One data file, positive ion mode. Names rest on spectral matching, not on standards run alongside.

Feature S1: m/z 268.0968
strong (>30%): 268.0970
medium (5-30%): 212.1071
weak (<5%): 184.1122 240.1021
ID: Composition C16H14NO3+; not identified further. Class: Coumarins and derivatives. RT 283 s.
Peak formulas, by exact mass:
  184.1122: C13H14N+ loss of C3O3
  212.1071: C14H14NO+ loss of C2O2
  240.1021: C15H14NO2+ loss of CO
  268.0970: C16H14NO3+ precursor
Chance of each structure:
  Coumarin 343, O=C(O)c1cc2cc3c4c(c2oc1=O)CCCN4CCC3 as [M+H-H2O]+ (0.30)
  Cc1cc(=O)oc2c1c(=O)n1c3c(cccc23)CCC1 as [M+H]+ (0.04)
  other (0.66)

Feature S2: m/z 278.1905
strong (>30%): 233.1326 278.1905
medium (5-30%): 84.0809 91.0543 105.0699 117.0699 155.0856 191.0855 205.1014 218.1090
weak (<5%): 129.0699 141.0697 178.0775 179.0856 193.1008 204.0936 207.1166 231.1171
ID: [M+H]+ of Amitriptyline (C20H23N); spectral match. CN(C)CCC=C1c2ccccc2CCc2ccccc21. (Dibenzocycloheptenes). RT 231 s.
Peak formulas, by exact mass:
  84.0809: C5H10N+ loss of C15H14
  91.0543: C7H7+ benzyl/tropylium
  105.0699: C8H9+ loss of C12H15N
  117.0699: C9H9+ loss of C11H15N
  129.0699: C10H9+ loss of C10H15N
  141.0697: C11H9+ loss of C9H15N
  155.0856: C12H11+ loss of C8H13N
  179.0856: C14H11+ loss of C6H13N
  191.0855: C15H11+ loss of C5H13N
  193.1008: C15H13+ loss of C5H11N
  205.1014: C16H13+ (*C=C1c2ccccc2CCc2ccccc21)
  207.1166: C16H15+ (*C=C1c2ccccc2CCc2ccccc21)
  218.1090: C17H14+•
  233.1326: C18H17+ loss of C2H7N
  278.1905: C20H24N+ precursor

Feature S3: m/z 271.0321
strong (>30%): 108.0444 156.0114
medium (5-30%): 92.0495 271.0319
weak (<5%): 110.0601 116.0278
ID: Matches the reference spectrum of sulfamethizole. Formula C9H10N4O2S2, ion [M+H]+, structure Cc1nnc(NS(=O)(=O)c2ccc(N)cc2)s1. (Benzene and substituted derivatives). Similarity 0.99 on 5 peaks. RT 135 s.
Peak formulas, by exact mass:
  92.0495: C6H6N+ (*c1ccc(N)cc1)
  108.0444: C6H6NO+ loss of C3H5N3OS2
  110.0601: C6H8NO+ loss of C3H3N3OS2
  116.0278: C3H6N3S+ loss of C6H5NO2S
  156.0114: C6H6NO2S+ (*S(=O)(=O)c1ccc(N)cc1)
  271.0319: C9H11N4O2S2+ precursor

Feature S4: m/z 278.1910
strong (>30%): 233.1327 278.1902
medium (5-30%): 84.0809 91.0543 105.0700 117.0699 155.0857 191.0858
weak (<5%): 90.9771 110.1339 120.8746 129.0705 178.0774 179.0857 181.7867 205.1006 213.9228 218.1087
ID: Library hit: Amitriptyline; C20H23N; [M+H]+; CN(C)CCC=C1c2ccccc2CCc2ccccc21. Belongs to Benzenoids > Dibenzocycloheptenes. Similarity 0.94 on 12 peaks. RT 286 s.
Peak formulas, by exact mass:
  84.0809: C5H10N+ loss of C15H14
  91.0543: C7H7+ benzyl/tropylium
  105.0700: C8H9+ loss of C12H15N
  117.0699: C9H9+ loss of C11H15N
  129.0705: C10H9+ loss of C10H15N
  155.0857: C12H11+ loss of C8H13N
  179.0857: C14H11+ loss of C6H13N
  191.0858: C15H11+ loss of C5H13N
  205.1006: C16H13+ (*C=C1c2ccccc2CCc2ccccc21)
  218.1087: C17H14+•
  233.1327: C18H17+ loss of C2H7N
  278.1902: C20H24N+ precursor

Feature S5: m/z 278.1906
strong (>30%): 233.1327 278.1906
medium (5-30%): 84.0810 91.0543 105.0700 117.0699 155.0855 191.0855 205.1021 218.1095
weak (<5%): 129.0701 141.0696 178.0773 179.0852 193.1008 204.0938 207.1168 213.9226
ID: [M+H]+, C20H23N, CN(C)CCC=C1c2ccccc2CCc2ccccc21, Amitriptyline [level 2]. Class: Benzenoids > Dibenzocycloheptenes. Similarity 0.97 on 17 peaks. RT 267 s.
Peak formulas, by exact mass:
  84.0810: C5H10N+ loss of C15H14
  91.0543: C7H7+ benzyl/tropylium
  105.0700: C8H9+ loss of C12H15N
  117.0699: C9H9+ loss of C11H15N
  129.0701: C10H9+ loss of C10H15N
  141.0696: C11H9+ loss of C9H15N
  155.0855: C12H11+ loss of C8H13N
  179.0852: C14H11+ loss of C6H13N
  191.0855: C15H11+ loss of C5H13N
  193.1008: C15H13+ loss of C5H11N
  205.1021: C16H13+ (*C=C1c2ccccc2CCc2ccccc21)
  207.1168: C16H15+ (*C=C1c2ccccc2CCc2ccccc21)
  218.1095: C17H14+•
  233.1327: C18H17+ loss of C2H7N
  278.1906: C20H24N+ precursor

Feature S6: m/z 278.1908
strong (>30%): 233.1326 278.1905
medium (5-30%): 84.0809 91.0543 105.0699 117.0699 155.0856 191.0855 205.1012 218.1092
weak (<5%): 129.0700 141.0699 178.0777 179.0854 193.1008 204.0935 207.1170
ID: [M+H]+ of Amitriptyline (C20H23N); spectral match. CN(C)CCC=C1c2ccccc2CCc2ccccc21. Compound class: Dibenzocycloheptenes. RT 247 s.
Peak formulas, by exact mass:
  84.0809: C5H10N+ loss of C15H14
  91.0543: C7H7+ benzyl/tropylium
  105.0699: C8H9+ loss of C12H15N
  117.0699: C9H9+ loss of C11H15N
  129.0700: C10H9+ loss of C10H15N
  141.0699: C11H9+ loss of C9H15N
  155.0856: C12H11+ loss of C8H13N
  179.0854: C14H11+ loss of C6H13N
  191.0855: C15H11+ loss of C5H13N
  193.1008: C15H13+ loss of C5H11N
  205.1012: C16H13+ (*C=C1c2ccccc2CCc2ccccc21)
  207.1170: C16H15+ (*C=C1c2ccccc2CCc2ccccc21)
  218.1092: C17H14+•
  233.1326: C18H17+ loss of C2H7N
  278.1905: C20H24N+ precursor

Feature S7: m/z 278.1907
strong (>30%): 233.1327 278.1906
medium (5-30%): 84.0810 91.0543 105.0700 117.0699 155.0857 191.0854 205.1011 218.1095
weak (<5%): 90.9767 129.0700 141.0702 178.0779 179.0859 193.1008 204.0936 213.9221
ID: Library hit: Amitriptyline; C20H23N; [M+H]+; CN(C)CCC=C1c2ccccc2CCc2ccccc21. Compound class: Dibenzocycloheptenes. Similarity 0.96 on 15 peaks. RT 272 s.
Peak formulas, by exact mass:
  84.0810: C5H10N+ loss of C15H14
  91.0543: C7H7+ benzyl/tropylium
  105.0700: C8H9+ loss of C12H15N
  117.0699: C9H9+ loss of C11H15N
  129.0700: C10H9+ loss of C10H15N
  141.0702: C11H9+ loss of C9H15N
  155.0857: C12H11+ loss of C8H13N
  179.0859: C14H11+ loss of C6H13N
  191.0854: C15H11+ loss of C5H13N
  193.1008: C15H13+ loss of C5H11N
  205.1011: C16H13+ (*C=C1c2ccccc2CCc2ccccc21)
  218.1095: C17H14+•
  233.1327: C18H17+ loss of C2H7N
  278.1906: C20H24N+ precursor

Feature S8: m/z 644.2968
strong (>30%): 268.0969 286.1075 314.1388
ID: Composition C36H42N3O8+; not identified further. This ion alone may not settle the call. RT 286 s.
Peak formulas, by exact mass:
  268.0969: C16H14NO3+
  286.1075: C16H16NO4+
  314.1388: C18H20NO4+

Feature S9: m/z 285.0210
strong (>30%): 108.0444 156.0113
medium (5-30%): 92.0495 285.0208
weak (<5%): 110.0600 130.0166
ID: [M+H]+, C10H9ClN4O2S, Nc1ccc(S(=O)(=O)Nc2ccc(Cl)nn2)cc1, Sulfachloropyridazine [level 2]. Compound class: Benzene and substituted derivatives. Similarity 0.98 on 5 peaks. RT 148 s.
Peak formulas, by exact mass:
  92.0495: C6H6N+ (*c1ccc(N)cc1)
  108.0444: C6H6NO+ loss of C4H4ClN3OS
  110.0600: C6H8NO+ loss of C4H2ClN3OS
  130.0166: C4H5ClN3+ (*Nc1ccc(Cl)nn1)
  156.0113: C6H6NO2S+ (*S(=O)(=O)c1ccc(N)cc1)
  285.0208: C10H10ClN4O2S+ precursor

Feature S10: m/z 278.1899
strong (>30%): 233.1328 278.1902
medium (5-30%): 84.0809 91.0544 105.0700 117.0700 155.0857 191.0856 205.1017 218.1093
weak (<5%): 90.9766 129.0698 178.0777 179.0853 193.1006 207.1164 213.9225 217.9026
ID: C20H23N, seen as [M+H]+. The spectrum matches Amitriptyline, CN(C)CCC=C1c2ccccc2CCc2ccccc21 (MSI level 2). (Dibenzocycloheptenes). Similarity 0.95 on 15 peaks. RT 291 s.
Peak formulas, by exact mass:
  84.0809: C5H10N+ loss of C15H14
  91.0544: C7H7+ benzyl/tropylium
  105.0700: C8H9+ loss of C12H15N
  117.0700: C9H9+ loss of C11H15N
  129.0698: C10H9+ loss of C10H15N
  155.0857: C12H11+ loss of C8H13N
  179.0853: C14H11+ loss of C6H13N
  191.0856: C15H11+ loss of C5H13N
  193.1006: C15H13+ loss of C5H11N
  205.1017: C16H13+ (*C=C1c2ccccc2CCc2ccccc21)
  207.1164: C16H15+ (*C=C1c2ccccc2CCc2ccccc21)
  218.1093: C17H14+•
  233.1328: C18H17+ loss of C2H7N
  278.1902: C20H24N+ precursor

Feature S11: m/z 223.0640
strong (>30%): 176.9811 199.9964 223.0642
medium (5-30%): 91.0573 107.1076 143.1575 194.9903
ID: Not annotated. RT 242 s.

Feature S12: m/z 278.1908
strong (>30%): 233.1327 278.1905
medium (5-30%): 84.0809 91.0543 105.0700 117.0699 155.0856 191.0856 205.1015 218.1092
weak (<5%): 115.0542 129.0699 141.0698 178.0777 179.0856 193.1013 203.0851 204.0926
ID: [M+H]+, C20H23N, CN(C)CCC=C1c2ccccc2CCc2ccccc21, Amitriptyline [level 2]. (Benzenoids > Dibenzocycloheptenes). RT 252 s.
Peak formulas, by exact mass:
  84.0809: C5H10N+ loss of C15H14
  91.0543: C7H7+ benzyl/tropylium
  105.0700: C8H9+ loss of C12H15N
  115.0542: C9H7+ loss of C11H17N
  117.0699: C9H9+ loss of C11H15N
  129.0699: C10H9+ loss of C10H15N
  141.0698: C11H9+ loss of C9H15N
  155.0856: C12H11+ loss of C8H13N
  179.0856: C14H11+ loss of C6H13N
  191.0856: C15H11+ loss of C5H13N
  193.1013: C15H13+ loss of C5H11N
  205.1015: C16H13+ (*C=C1c2ccccc2CCc2ccccc21)
  218.1092: C17H14+•
  233.1327: C18H17+ loss of C2H7N
  278.1905: C20H24N+ precursor

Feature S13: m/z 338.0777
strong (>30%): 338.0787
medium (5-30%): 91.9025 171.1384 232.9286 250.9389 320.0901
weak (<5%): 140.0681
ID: Unknown. RT 258 s.

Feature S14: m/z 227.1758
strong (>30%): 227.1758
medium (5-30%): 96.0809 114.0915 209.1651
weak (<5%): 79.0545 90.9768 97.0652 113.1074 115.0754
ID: Composition C12H23N2O2+; not identified further. RT 78 s.
Peak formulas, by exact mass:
  79.0545: C6H7+ loss of C6H16N2O2
  96.0809: C6H10N+ loss of C6H13NO2
  113.1074: C6H13N2+ loss of C6H10O2
  114.0915: C6H12NO+ loss of C6H11NO
  115.0754: C6H11O2+ loss of C6H12N2
  209.1651: C12H21N2O+ loss of H2O
  227.1758: C12H23N2O2+ precursor

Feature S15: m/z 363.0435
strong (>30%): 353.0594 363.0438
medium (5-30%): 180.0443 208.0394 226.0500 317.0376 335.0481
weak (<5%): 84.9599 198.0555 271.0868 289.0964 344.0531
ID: No annotation. RT 125 s.

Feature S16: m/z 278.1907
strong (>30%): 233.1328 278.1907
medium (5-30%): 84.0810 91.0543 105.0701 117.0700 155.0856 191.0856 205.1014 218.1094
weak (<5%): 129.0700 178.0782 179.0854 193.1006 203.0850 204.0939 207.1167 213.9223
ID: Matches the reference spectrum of Amitriptyline. Formula C20H23N, ion [M+H]+, structure CN(C)CCC=C1c2ccccc2CCc2ccccc21. (Benzenoids > Dibenzocycloheptenes). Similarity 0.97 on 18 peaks. RT 262 s.
Peak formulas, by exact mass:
  84.0810: C5H10N+ loss of C15H14
  91.0543: C7H7+ benzyl/tropylium
  105.0701: C8H9+ loss of C12H15N
  117.0700: C9H9+ loss of C11H15N
  129.0700: C10H9+ loss of C10H15N
  155.0856: C12H11+ loss of C8H13N
  179.0854: C14H11+ loss of C6H13N
  191.0856: C15H11+ loss of C5H13N
  193.1006: C15H13+ loss of C5H11N
  205.1014: C16H13+ (*C=C1c2ccccc2CCc2ccccc21)
  207.1167: C16H15+ (*C=C1c2ccccc2CCc2ccccc21)
  218.1094: C17H14+•
  233.1328: C18H17+ loss of C2H7N
  278.1907: C20H24N+ precursor

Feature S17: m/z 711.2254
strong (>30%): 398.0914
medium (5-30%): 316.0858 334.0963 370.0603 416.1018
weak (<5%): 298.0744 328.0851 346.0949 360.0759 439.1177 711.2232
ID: Not annotated. RT 282 s.

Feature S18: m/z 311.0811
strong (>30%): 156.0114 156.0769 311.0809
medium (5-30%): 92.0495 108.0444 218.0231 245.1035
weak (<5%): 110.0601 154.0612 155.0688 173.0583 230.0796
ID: Putatively Sulfadimethoxine (C12H14N4O4S, [M+H]+): COc1cc(NS(=O)(=O)c2ccc(N)cc2)nc(OC)n1. Compound class: Benzenoids > Benzene and substituted derivatives. RT 193 s.
Peak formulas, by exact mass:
  92.0495: C6H6N+ (*c1ccc(N)cc1)
  108.0444: C6H6NO+
  110.0601: C6H8NO+
  154.0612: C6H8N3O2+ (*Nc1cc(OC)nc(OC)n1)
  156.0114: C6H6NO2S+ (*S(=O)(=O)c1ccc(N)cc1)
  156.0769: C6H10N3O2+ (*Nc1cc(OC)nc(OC)n1)
  218.0231: C6H8N3O4S+ (*S(=O)(=O)Nc1cc(OC)nc(OC)n1)
  245.1035: C12H13N4O2+ loss of H2O2S
  311.0809: C12H15N4O4S+ precursor

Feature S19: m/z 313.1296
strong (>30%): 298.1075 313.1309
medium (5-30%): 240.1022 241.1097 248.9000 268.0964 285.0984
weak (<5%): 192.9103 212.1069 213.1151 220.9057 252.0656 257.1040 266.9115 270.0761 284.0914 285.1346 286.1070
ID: Not annotated. RT 285 s.

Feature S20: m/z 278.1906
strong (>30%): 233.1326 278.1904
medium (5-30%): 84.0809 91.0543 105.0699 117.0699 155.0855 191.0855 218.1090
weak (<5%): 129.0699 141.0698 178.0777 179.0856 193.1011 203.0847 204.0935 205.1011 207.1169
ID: Putatively Amitriptyline (C20H23N, [M+H]+): CN(C)CCC=C1c2ccccc2CCc2ccccc21. Belongs to Dibenzocycloheptenes. RT 237 s.
Peak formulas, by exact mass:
  84.0809: C5H10N+ loss of C15H14
  91.0543: C7H7+ benzyl/tropylium
  105.0699: C8H9+ loss of C12H15N
  117.0699: C9H9+ loss of C11H15N
  129.0699: C10H9+ loss of C10H15N
  141.0698: C11H9+ loss of C9H15N
  155.0855: C12H11+ loss of C8H13N
  179.0856: C14H11+ loss of C6H13N
  191.0855: C15H11+ loss of C5H13N
  193.1011: C15H13+ loss of C5H11N
  205.1011: C16H13+ (*C=C1c2ccccc2CCc2ccccc21)
  207.1169: C16H15+ (*C=C1c2ccccc2CCc2ccccc21)
  218.1090: C17H14+•
  233.1326: C18H17+ loss of C2H7N
  278.1904: C20H24N+ precursor

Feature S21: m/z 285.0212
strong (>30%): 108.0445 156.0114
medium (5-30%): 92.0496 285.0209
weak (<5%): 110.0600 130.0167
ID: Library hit: Sulfachloropyridazine; C10H9ClN4O2S; [M+H]+; Nc1ccc(S(=O)(=O)Nc2ccc(Cl)nn2)cc1. (Benzene and substituted derivatives). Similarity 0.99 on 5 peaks. RT 158 s.
Peak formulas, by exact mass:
  92.0496: C6H6N+ (*c1ccc(N)cc1)
  108.0445: C6H6NO+ loss of C4H4ClN3OS
  110.0600: C6H8NO+ loss of C4H2ClN3OS
  130.0167: C4H5ClN3+ (*Nc1ccc(Cl)nn1)
  156.0114: C6H6NO2S+ (*S(=O)(=O)c1ccc(N)cc1)
  285.0209: C10H10ClN4O2S+ precursor

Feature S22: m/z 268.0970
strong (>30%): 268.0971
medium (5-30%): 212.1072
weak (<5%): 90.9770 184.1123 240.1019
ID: Composition C16H14NO3+; not identified further. Class: Coumarins and derivatives. RT 261 s.
Peak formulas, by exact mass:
  184.1123: C13H14N+ loss of C3O3
  212.1072: C14H14NO+ loss of C2O2
  240.1019: C15H14NO2+ loss of CO
  268.0971: C16H14NO3+ precursor
Chance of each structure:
  Coumarin 343, O=C(O)c1cc2cc3c4c(c2oc1=O)CCCN4CCC3 as [M+H-H2O]+ (0.30)
  Cc1cc(=O)oc2c1c(=O)n1c3c(cccc23)CCC1 as [M+H]+ (0.04)
  other (0.66)

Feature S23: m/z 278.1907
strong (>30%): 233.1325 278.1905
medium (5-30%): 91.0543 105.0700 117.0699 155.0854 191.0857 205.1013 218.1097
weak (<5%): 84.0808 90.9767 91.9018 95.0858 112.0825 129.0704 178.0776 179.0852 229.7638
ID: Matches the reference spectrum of Amitriptyline. Formula C20H23N, ion [M+H]+, structure CN(C)CCC=C1c2ccccc2CCc2ccccc21. Compound class: Benzenoids / Dibenzocycloheptenes. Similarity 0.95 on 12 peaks. RT 296 s.
Peak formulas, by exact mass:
  84.0808: C5H10N+ loss of C15H14
  91.0543: C7H7+ benzyl/tropylium
  105.0700: C8H9+ loss of C12H15N
  117.0699: C9H9+ loss of C11H15N
  129.0704: C10H9+ loss of C10H15N
  155.0854: C12H11+ loss of C8H13N
  179.0852: C14H11+ loss of C6H13N
  191.0857: C15H11+ loss of C5H13N
  205.1013: C16H13+ (*C=C1c2ccccc2CCc2ccccc21)
  218.1097: C17H14+•
  233.1325: C18H17+ loss of C2H7N
  278.1905: C20H24N+ precursor

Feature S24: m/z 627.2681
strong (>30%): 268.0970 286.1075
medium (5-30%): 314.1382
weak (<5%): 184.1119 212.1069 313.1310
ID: Composition C36H39N2O8+; not identified further. Class: Coumarins and derivatives. RT 282 s.
Peak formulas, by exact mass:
  184.1119: C13H14N+
  268.0970: C16H14NO3+
  286.1075: C16H16NO4+
  314.1382: C18H20NO4+
Chance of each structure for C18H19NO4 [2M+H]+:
  Coumarin 314, CCOC(=O)c1cc2cc3c4c(c2oc1=O)CCCN4CCC3 (0.30)
  other (0.70)

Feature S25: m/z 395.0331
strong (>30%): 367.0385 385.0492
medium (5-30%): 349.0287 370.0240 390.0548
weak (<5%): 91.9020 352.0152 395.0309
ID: Unassigned. RT 189 s.

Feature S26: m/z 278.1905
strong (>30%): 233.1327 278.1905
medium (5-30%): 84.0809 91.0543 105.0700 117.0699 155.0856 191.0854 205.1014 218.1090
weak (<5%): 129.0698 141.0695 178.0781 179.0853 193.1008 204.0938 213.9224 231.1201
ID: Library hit: Amitriptyline; C20H23N; [M+H]+; CN(C)CCC=C1c2ccccc2CCc2ccccc21. (Dibenzocycloheptenes). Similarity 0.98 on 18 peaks. RT 257 s.
Peak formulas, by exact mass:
  84.0809: C5H10N+ loss of C15H14
  91.0543: C7H7+ benzyl/tropylium
  105.0700: C8H9+ loss of C12H15N
  117.0699: C9H9+ loss of C11H15N
  129.0698: C10H9+ loss of C10H15N
  141.0695: C11H9+ loss of C9H15N
  155.0856: C12H11+ loss of C8H13N
  179.0853: C14H11+ loss of C6H13N
  191.0854: C15H11+ loss of C5H13N
  193.1008: C15H13+ loss of C5H11N
  205.1014: C16H13+ (*C=C1c2ccccc2CCc2ccccc21)
  218.1090: C17H14+•
  233.1327: C18H17+ loss of C2H7N
  278.1905: C20H24N+ precursor

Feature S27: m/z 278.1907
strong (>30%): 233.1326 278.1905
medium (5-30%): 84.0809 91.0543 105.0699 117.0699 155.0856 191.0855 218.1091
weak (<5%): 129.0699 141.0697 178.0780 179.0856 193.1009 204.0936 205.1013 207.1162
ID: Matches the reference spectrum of Amitriptyline. Formula C20H23N, ion [M+H]+, structure CN(C)CCC=C1c2ccccc2CCc2ccccc21. Class: Benzenoids / Dibenzocycloheptenes. RT 242 s.
Peak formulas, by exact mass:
  84.0809: C5H10N+ loss of C15H14
  91.0543: C7H7+ benzyl/tropylium
  105.0699: C8H9+ loss of C12H15N
  117.0699: C9H9+ loss of C11H15N
  129.0699: C10H9+ loss of C10H15N
  141.0697: C11H9+ loss of C9H15N
  155.0856: C12H11+ loss of C8H13N
  179.0856: C14H11+ loss of C6H13N
  191.0855: C15H11+ loss of C5H13N
  193.1009: C15H13+ loss of C5H11N
  205.1013: C16H13+ (*C=C1c2ccccc2CCc2ccccc21)
  207.1162: C16H15+ (*C=C1c2ccccc2CCc2ccccc21)
  218.1091: C17H14+•
  233.1326: C18H17+ loss of C2H7N
  278.1905: C20H24N+ precursor

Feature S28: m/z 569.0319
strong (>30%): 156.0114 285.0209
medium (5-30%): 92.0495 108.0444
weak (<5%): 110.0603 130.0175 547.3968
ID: Composition C20H19Cl2N8O4S2+; not identified further. Class: Benzene and substituted derivatives. RT 150 s.
Peak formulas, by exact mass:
  92.0495: C6H6N+
  108.0444: C6H6NO+

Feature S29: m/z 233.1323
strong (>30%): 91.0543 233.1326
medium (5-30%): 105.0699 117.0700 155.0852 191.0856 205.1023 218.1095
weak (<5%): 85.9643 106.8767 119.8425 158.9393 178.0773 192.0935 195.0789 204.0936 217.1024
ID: Composition C18H17+; not identified further. May be an in-source fragment. RT 232 s.
Peak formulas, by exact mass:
  91.0543: C7H7+ loss of C11H10
  105.0699: C8H9+ loss of C10H8
  117.0700: C9H9+ loss of C9H8
  155.0852: C12H11+ loss of C6H6
  178.0773: C14H10+•
  191.0856: C15H11+ loss of C3H6
  192.0935: C15H12+•
  204.0936: C16H12+•
  218.1095: C17H14+•
  233.1326: C18H17+ precursor

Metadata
Acquired on: Q Exactive
Preparation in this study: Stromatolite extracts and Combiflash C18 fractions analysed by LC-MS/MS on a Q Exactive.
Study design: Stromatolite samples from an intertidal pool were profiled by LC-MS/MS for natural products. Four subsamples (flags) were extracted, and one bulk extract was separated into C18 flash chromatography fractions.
Run type: pooled QC
Dataset: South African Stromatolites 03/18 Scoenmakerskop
